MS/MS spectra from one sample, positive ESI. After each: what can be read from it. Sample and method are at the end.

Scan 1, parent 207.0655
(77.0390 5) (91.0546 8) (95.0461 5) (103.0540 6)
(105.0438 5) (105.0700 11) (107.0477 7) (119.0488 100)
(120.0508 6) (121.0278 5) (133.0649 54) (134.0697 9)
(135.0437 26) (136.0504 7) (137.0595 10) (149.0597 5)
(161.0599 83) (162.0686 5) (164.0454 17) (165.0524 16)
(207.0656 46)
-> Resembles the [M+H-H2O]+ spectrum of Sinapyl alcohol (COc1cc(C=CCO)cc(OC)c1O, m/z 193.0859); the precursor differs by +O -H2. Ion formula C11H11O4+. Likely change: CH2 oxidized to a carbonyl. The formula is firmer than the structure. It comes off at 4.7 min.
Annotated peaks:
207.0656 C11H11O4+ (precursor)
161.0599 C10H9O2+ (loss of CH2O2)
149.0597 C9H9O2+ (loss of C2H2O2)
137.0595 C8H9O2+ (loss of C3H2O2)
135.0437 C8H7O2+ (loss of C3H4O2)
133.0649 C9H9O+ (loss of C2H2O3)
119.0488 C8H7O+ (loss of C3H4O3)
105.0700 C8H9+ (loss of C3H2O4)
103.0540 C8H7+ (loss of C3H4O4)
91.0546 C7H7+ (loss of C4H4O4)

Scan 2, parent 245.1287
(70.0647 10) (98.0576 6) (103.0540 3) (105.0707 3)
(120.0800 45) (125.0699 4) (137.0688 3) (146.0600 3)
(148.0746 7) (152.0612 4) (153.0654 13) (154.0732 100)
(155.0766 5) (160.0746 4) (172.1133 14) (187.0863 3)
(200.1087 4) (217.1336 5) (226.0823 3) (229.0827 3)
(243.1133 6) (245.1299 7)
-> Composition C14H17N2O2+; not identified further. (p = 1.00). It comes off at 3.6 min.
Annotated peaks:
245.1299 C14H17N2O2+ (precursor)
217.1336 C13H17N2O+ (loss of CO)
160.0746 C10H10NO+ (loss of C4H7NO)
154.0732 C7H10N2O2+•
153.0654 C7H9N2O2+ (loss of C7H8)
148.0746 C9H10NO+ (loss of C5H7NO)
120.0800 C8H10N+ (loss of C6H7NO2)
70.0647 C4H8N+ (loss of C10H9NO2)

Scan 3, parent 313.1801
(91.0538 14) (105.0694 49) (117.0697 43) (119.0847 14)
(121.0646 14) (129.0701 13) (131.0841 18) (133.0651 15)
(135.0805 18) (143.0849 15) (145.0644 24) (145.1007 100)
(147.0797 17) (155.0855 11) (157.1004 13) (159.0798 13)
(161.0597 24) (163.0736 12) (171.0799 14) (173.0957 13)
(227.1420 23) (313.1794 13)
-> Composition C20H25O3+; not identified further. (p = 1.00). It comes off at 5.5 min.
Annotated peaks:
313.1794 C20H25O3+ (precursor)
227.1420 C16H19O+ (loss of C4H6O2)
173.0957 C12H13O+ (loss of C8H12O2)
171.0799 C12H11O+ (loss of C8H14O2)
161.0597 C10H9O2+ (loss of C10H16O)
159.0798 C11H11O+ (loss of C9H14O2)
157.1004 C12H13+ (loss of C8H12O3)
155.0855 C12H11+ (loss of C8H14O3)
147.0797 C10H11O+ (loss of C10H14O2)
145.1007 C11H13+ (loss of C9H12O3)
145.0644 C10H9O+ (loss of C10H16O2)
143.0849 C11H11+ (loss of C9H14O3)
135.0805 C9H11O+ (loss of C11H14O2)
133.0651 C9H9O+ (loss of C11H16O2)
129.0701 C10H9+ (loss of C10H16O3)
121.0646 C8H9O+ (loss of C12H16O2)
119.0847 C9H11+ (loss of C11H14O3)
117.0697 C9H9+ (loss of C11H16O3)
105.0694 C8H9+
91.0538 C7H7+

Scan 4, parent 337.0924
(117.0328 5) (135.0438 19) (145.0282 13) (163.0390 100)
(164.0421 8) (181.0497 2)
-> Composition C16H17O8+; not identified further. (p = 1.00). It comes off at 3.4 min.
Annotated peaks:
163.0390 C9H7O3+ (loss of C7H10O5)
145.0282 C9H5O2+ (loss of C7H12O6)
135.0438 C8H7O2+
117.0328 C8H5O+

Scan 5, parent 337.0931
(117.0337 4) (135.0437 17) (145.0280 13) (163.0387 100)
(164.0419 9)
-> C16H17O8+; most likely C16H16O8 as [M+H]+. No structure assigned. (p = 0.81). It comes off at 3.3 min.
Possible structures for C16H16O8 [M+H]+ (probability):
Dactylifric acid, O=C(C=Cc1ccc(O)c(O)c1)OC1C=C(C(=O)O)CC(O)C1O (0.14)
3-Caffeoylquinic acid lactone, O=C(C=Cc1ccc(O)c(O)c1)OC1CC2(O)CC(OC2=O)C1O (0.09)
4-o-caffeoylshikimic acid, O=C(C=Cc1ccc(O)c(O)c1)OC1C(O)C=C(C(=O)O)CC1O (0.07)
O=C(C=Cc1ccc(O)c(O)c1)OC12CC(O)C(O)C(C1)OC2=O (0.05)
not listed (0.65)
Annotated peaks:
163.0387 C9H7O3+ (loss of C7H10O5)
145.0280 C9H5O2+ (loss of C7H12O6)
135.0437 C8H7O2+
117.0337 C8H5O+

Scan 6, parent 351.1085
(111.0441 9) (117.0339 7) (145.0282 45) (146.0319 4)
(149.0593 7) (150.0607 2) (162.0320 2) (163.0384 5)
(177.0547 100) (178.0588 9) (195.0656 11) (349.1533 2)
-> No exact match. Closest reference: Chlorogenic Acid, O=C(C=Cc1ccc(O)c(O)c1)OC1CC(O)(C(=O)O)CC(O)C1O ([M+H-H2O]+ 337.0918), shifted by +14.0157 (+CH2). Ion formula C17H19O8+. Reads as one more CH2 (methylated form or homolog). The link is tentative. It comes off at 3.6 min.
Annotated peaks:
177.0547 C10H9O3+ (loss of C7H10O5)
163.0384 C9H7O3+ (loss of C8H12O5)
149.0593 C9H9O2+
145.0282 C9H5O2+
117.0339 C8H5O+
111.0441 C6H7O2+

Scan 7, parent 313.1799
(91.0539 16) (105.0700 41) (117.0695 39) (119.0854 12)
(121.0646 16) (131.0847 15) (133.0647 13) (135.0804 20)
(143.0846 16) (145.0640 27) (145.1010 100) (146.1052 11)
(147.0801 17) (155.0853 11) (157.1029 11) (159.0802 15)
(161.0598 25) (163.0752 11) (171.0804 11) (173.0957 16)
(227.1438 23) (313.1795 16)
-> Composition C20H25O3+; not identified further. (p = 1.00). It comes off at 5.5 min.
Possible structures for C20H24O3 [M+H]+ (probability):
C#CC1(O)CCC2C3CC(=O)C4=CC(=O)CCC4C3CCC21C (0.27)
trenbolone acetate, CC(=O)OC1CCC2C3CCC4=CC(=O)CCC4=C3C=CC12C (0.09)
C#CC1(O)CCC2C3CCC45CC(=O)CCC4(O5)C3=CCC21C (0.07)
not listed (0.57)
Annotated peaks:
313.1795 C20H25O3+ (precursor)
173.0957 C12H13O+ (loss of C8H12O2)
171.0804 C12H11O+ (loss of C8H14O2)
163.0752 C10H11O2+ (loss of C10H14O)
161.0598 C10H9O2+ (loss of C10H16O)
159.0802 C11H11O+ (loss of C9H14O2)
155.0853 C12H11+ (loss of C8H14O3)
147.0801 C10H11O+ (loss of C10H14O2)
145.1010 C11H13+ (loss of C9H12O3)
145.0640 C10H9O+ (loss of C10H16O2)
143.0846 C11H11+ (loss of C9H14O3)
135.0804 C9H11O+ (loss of C11H14O2)
133.0647 C9H9O+ (loss of C11H16O2)
131.0847 C10H11+ (loss of C10H14O3)
121.0646 C8H9O+ (loss of C12H16O2)
119.0854 C9H11+ (loss of C11H14O3)
117.0695 C9H9+ (loss of C11H16O3)
105.0700 C8H9+
91.0539 C7H7+

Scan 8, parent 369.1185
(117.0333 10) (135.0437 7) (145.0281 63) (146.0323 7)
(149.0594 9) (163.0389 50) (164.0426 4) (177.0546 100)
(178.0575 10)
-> 3-O-Feruloylquinic acid, COc1cc(C=CC(=O)OC2CC(O)(C(=O)O)CC(O)C2O)ccc1O or a close isomer (C17H20O9, [M+H]+). Likely class: Organooxygen compounds. (p = 0.97). It comes off at 3.4 min.
Possible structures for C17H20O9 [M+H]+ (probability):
3-O-Feruloylquinic acid, COc1cc(C=CC(=O)OC2CC(O)(C(=O)O)CC(O)C2O)ccc1O (0.35)
COc1ccc(C=CC(=O)OC2CC(O)(C(=O)O)CC(O)C2O)cc1O (0.08)
4-Feruloylquinic acid, COc1cc(C=CC(=O)OC2C(O)CC(O)(C(=O)O)CC2O)ccc1O (0.04)
not listed (0.53)
Annotated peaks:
177.0546 C10H9O3+ (loss of C7H12O6)
163.0389 C9H7O3+
149.0594 C9H9O2+
145.0281 C9H5O2+
135.0437 C8H7O2+
117.0333 C8H5O+

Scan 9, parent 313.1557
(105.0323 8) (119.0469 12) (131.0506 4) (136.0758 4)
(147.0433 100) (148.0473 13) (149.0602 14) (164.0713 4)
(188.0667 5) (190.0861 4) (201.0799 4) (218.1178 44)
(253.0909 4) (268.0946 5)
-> Composition C18H21N2O3+; not identified further. (p = 0.97). It comes off at 3.1 min.
Annotated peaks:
218.1178 C13H16NO2+ (loss of C5H5NO)
149.0602 C9H9O2+ (loss of C9H12N2O)
147.0433 C9H7O2+ (loss of C9H14N2O)
105.0323 C7H5O+

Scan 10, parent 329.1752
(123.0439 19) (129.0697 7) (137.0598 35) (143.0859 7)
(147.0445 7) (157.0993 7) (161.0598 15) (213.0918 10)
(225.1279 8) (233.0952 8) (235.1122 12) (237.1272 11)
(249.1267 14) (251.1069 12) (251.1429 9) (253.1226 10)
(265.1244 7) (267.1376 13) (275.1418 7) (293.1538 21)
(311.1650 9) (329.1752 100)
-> Composition C20H25O4+; not identified further. (p = 0.99). It comes off at 4.8 min.
Annotated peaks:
329.1752 C20H25O4+ (precursor)
311.1650 C20H23O3+ (loss of H2O)
293.1538 C20H21O2+ (loss of 2 H2O)
275.1418 C20H19O+ (loss of 3 H2O)
267.1376 C18H19O2+ (loss of C2H6O2)
253.1226 C17H17O2+ (loss of C3H8O2)
251.1429 C18H19O+ (loss of C2H6O3)
251.1069 C17H15O2+ (loss of C3H10O2)
249.1267 C18H17O+ (loss of C2H8O3)
237.1272 C17H17O+ (loss of C3H8O3)
235.1122 C17H15O+ (loss of C3H10O3)
233.0952 C17H13O+ (loss of C3H12O3)
225.1279 C16H17O+ (loss of C4H8O3)
161.0598 C10H9O2+ (loss of C10H16O2)
147.0445 C9H7O2+ (loss of C11H18O2)
143.0859 C11H11+ (loss of C9H14O4)
137.0598 C8H9O2+ (loss of C12H16O2)
129.0697 C10H9+
123.0439 C7H7O2+

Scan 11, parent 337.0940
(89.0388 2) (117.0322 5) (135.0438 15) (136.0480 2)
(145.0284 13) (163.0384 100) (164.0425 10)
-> C16H17O8+; most likely C16H16O8 as [M+H]+. No structure assigned. Likely class: Cinnamic acids and derivatives. (p = 0.81). It comes off at 3.3 min.
Possible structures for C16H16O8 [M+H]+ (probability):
Dactylifric acid, O=C(C=Cc1ccc(O)c(O)c1)OC1C=C(C(=O)O)CC(O)C1O (0.14)
3-Caffeoylquinic acid lactone, O=C(C=Cc1ccc(O)c(O)c1)OC1CC2(O)CC(OC2=O)C1O (0.09)
4-o-caffeoylshikimic acid, O=C(C=Cc1ccc(O)c(O)c1)OC1C(O)C=C(C(=O)O)CC1O (0.07)
O=C(C=Cc1ccc(O)c(O)c1)OC12CC(O)C(O)C(C1)OC2=O (0.05)
not listed (0.65)
Annotated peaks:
163.0384 C9H7O3+ (loss of C7H10O5)
145.0284 C9H5O2+ (loss of C7H12O6)
135.0438 C8H7O2+

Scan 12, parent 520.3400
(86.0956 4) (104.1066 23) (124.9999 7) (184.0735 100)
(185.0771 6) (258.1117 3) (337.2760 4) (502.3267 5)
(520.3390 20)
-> Level 3: LPC 18:2 | C26H50NO7P | [M+H]+. It comes off at 6.8 min.
Annotated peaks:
520.3390 C26H51NO7P+ (precursor)
502.3267 C26H49NO6P+ (loss of H2O)
184.0735 C5H15NO4P+
124.9999 C2H6O4P+
104.1066 C5H14NO+
86.0956 C5H12N+

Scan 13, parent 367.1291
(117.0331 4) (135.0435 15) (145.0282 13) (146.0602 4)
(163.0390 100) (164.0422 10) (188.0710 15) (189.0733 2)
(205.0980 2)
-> Putatively N-Caffeoyltryptophan (C20H18N2O5, [M+H]+): O=C(C=Cc1ccc(O)c(O)c1)NC(Cc1c[nH]c2ccccc12)C(=O)O. It comes off at 4.5 min.
Annotated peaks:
188.0710 C11H10NO2+ (piece *C(Cc1c[nH]c2ccccc12)C(=O)O)
163.0390 C9H7O3+ caffeoyl acylium
146.0602 C9H8NO+
145.0282 C9H5O2+
135.0435 C8H7O2+ (piece *C=Cc1ccc(O)c(O)c1)
117.0331 C8H5O+

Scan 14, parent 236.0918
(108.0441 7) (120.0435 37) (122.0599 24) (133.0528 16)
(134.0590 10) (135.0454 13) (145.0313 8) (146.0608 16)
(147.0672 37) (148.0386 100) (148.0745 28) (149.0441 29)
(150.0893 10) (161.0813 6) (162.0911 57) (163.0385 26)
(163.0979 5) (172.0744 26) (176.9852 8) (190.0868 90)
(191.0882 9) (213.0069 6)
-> C12H14NO4+; most likely C12H13NO4 as [M+H]+. No structure assigned. (p = 0.97). It comes off at 3.3 min.
Annotated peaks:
190.0868 C11H12NO2+ (loss of CH2O2)
172.0744 C11H10NO+ (loss of CH2O2 + H2O)
163.0385 C9H7O3+ (loss of C3H7NO)
162.0911 C10H12NO+ (loss of C2H2O3)
148.0745 C9H10NO+ (loss of C3H4O3)
148.0386 C8H6NO2+ (loss of C4H8O2)
147.0672 C9H9NO+•
134.0590 C8H8NO+ (loss of C4H6O3)
133.0528 C8H7NO+•
122.0599 C7H8NO+ (loss of C5H6O3)
120.0435 C7H6NO+ (loss of C5H8O3)
108.0441 C6H6NO+ (loss of C6H8O3)

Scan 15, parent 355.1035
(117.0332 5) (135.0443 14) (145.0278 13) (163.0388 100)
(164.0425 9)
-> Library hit: Chlorogenic Acid; C16H18O9; [M+H]+; O=C(C=Cc1ccc(O)c(O)c1)OC1CC(O)(C(=O)O)CC(O)C1O. Could also be Cryptochlorogenic acid (O=C(C=Cc1ccc(O)c(O)c1)OC1C(O)CC(O)(C(=O)O)CC1O). It comes off at 2.2 min.
Annotated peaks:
163.0388 C9H7O3+ (loss of C7H12O6)
145.0278 C9H5O2+
135.0443 C8H7O2+
117.0332 C8H5O+

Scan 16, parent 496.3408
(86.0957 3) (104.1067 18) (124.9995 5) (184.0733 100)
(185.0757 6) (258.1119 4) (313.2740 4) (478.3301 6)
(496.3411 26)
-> Level 3: LPC 16:0 | C24H50NO7P | [M+H]+. It comes off at 7.0 min.
Annotated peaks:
496.3411 C24H51NO7P+ (precursor)
478.3301 C24H49NO6P+ (loss of H2O)
313.2740 C19H37O3+ (loss of C5H14NO4P)
184.0733 C5H15NO4P+
124.9995 C2H6O4P+
104.1067 C5H14NO+

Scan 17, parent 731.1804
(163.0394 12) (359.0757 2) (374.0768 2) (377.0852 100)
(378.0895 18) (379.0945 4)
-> Composition C32H36NaO18+; not identified further. (p = 1.00). It comes off at 2.2 min.
Annotated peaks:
163.0394 C9H7O3+

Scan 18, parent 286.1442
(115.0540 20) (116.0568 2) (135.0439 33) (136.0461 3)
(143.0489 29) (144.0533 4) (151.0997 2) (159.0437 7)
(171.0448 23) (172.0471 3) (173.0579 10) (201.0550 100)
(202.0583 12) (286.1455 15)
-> Putatively Piperine (C17H19NO3, [M+H]+): O=C(C=CC=Cc1ccc2c(c1)OCO2)N1CCCCC1. It comes off at 6.0 min.
Annotated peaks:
286.1455 C17H20NO3+ (precursor)
201.0550 C12H9O3+ (piece *C(=O)C=CC=Cc1ccc2c(c1)OCO2)
159.0437 C10H7O2+ (loss of C7H13NO)
143.0489 C10H7O+ (loss of C7H13NO2)
135.0439 C8H7O2+ (loss of C9H13NO)
115.0540 C9H7+ (loss of C8H13NO3)

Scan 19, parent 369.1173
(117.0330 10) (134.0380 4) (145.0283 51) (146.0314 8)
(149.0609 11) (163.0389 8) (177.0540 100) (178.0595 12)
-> 3-O-Feruloylquinic acid, COc1cc(C=CC(=O)OC2CC(O)(C(=O)O)CC(O)C2O)ccc1O or a close isomer (C17H20O9, [M+H]+). (p = 0.97). It comes off at 2.3 min.
Possible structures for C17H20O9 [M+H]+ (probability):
3-O-Feruloylquinic acid, COc1cc(C=CC(=O)OC2CC(O)(C(=O)O)CC(O)C2O)ccc1O (0.46)
COc1ccc(C=CC(=O)OC2CC(O)(C(=O)O)CC(O)C2O)cc1O (0.08)
4-Feruloylquinic acid, COc1cc(C=CC(=O)OC2C(O)CC(O)(C(=O)O)CC2O)ccc1O (0.04)
not listed (0.42)
Annotated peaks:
177.0540 C10H9O3+ (loss of C7H12O6)
163.0389 C9H7O3+
145.0283 C9H5O2+
117.0330 C8H5O+

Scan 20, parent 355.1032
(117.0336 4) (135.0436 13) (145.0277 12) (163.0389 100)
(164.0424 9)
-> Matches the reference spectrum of Chlorogenic Acid. Formula C16H18O9, ion [M+H]+, structure Oc1ccc(C=CC(=O)OC2CC(O)(C(=O)O)CC(O)C2O)cc1O. The isomer Cryptochlorogenic acid (O=C(C=Cc1ccc(O)c(O)c1)OC1C(O)CC(O)(C(=O)O)CC1O) fits about as well. It comes off at 2.0 min.
Annotated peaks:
163.0389 C9H7O3+ (loss of C7H12O6)
145.0277 C9H5O2+
135.0436 C8H7O2+
117.0336 C8H5O+

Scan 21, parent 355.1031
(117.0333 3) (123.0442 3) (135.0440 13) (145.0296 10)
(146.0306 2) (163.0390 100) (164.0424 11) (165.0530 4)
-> Chlorogenic Acid, C16H18O9, [M+H]+, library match (level 2). SMILES OC1CC(O)(C(=O)O)CC(OC(=O)C=Cc2ccc(O)c(O)c2)C1O Alternative with the same formula: Cryptochlorogenic acid (O=C(C=Cc1ccc(O)c(O)c1)OC1C(O)CC(O)(C(=O)O)CC1O). It comes off at 2.0 min.
Annotated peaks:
163.0390 C9H7O3+ (loss of C7H12O6)
135.0440 C8H7O2+
117.0333 C8H5O+

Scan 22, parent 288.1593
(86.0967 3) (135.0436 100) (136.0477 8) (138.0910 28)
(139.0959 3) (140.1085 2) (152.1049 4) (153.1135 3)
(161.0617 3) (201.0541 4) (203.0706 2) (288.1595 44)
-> Neutral formula C17H21NO3 ([M+H]+); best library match Piperanine, SMILES O=C(C=CCCc1ccc2c(c1)OCO2)N1CCCCC1. It comes off at 5.9 min.
Annotated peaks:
288.1595 C17H22NO3+ (precursor)
138.0910 C8H12NO+ (piece *C=CC(=O)N1CCCCC1)
135.0436 C8H7O2+ methylenedioxybenzyl or methoxybenzoyl

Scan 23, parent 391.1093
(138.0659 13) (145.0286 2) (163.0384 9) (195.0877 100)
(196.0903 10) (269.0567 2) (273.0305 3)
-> Unknown. It comes off at 2.1 min.

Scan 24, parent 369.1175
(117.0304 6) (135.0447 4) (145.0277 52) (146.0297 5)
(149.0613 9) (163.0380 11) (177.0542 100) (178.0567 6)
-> 3-O-Feruloylquinic acid, COc1cc(C=CC(=O)OC2CC(O)(C(=O)O)CC(O)C2O)ccc1O or a close isomer (C17H20O9, [M+H]+). (p = 0.97). It comes off at 2.4 min.
Possible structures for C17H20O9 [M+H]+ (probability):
3-O-Feruloylquinic acid, COc1cc(C=CC(=O)OC2CC(O)(C(=O)O)CC(O)C2O)ccc1O (0.46)
COc1ccc(C=CC(=O)OC2CC(O)(C(=O)O)CC(O)C2O)cc1O (0.08)
4-Feruloylquinic acid, COc1cc(C=CC(=O)OC2C(O)CC(O)(C(=O)O)CC2O)ccc1O (0.04)
not listed (0.42)
Annotated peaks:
177.0542 C10H9O3+ (loss of C7H12O6)
163.0380 C9H7O3+
145.0277 C9H5O2+

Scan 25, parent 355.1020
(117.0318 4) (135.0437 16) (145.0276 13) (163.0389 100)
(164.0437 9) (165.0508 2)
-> [M+H]+ of Chlorogenic Acid (C16H18O9); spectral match. O=C(C=Cc1ccc(O)c(O)c1)OC1CC(O)(C(=O)O)CC(O)C1O Could also be Cryptochlorogenic acid (O=C(C=Cc1ccc(O)c(O)c1)OC1C(O)CC(O)(C(=O)O)CC1O). It comes off at 3.1 min.
Annotated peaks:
163.0389 C9H7O3+ (loss of C7H12O6)
145.0276 C9H5O2+
135.0437 C8H7O2+

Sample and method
Source given for the study: food metagenome
Acquired on: maXis
Extract: ethanol
Material: Copper Moon Kenyan coffee beans raw
Method: dilution 1x
Data set: GFOP - Food - Plate16 fruit/veg
Tags: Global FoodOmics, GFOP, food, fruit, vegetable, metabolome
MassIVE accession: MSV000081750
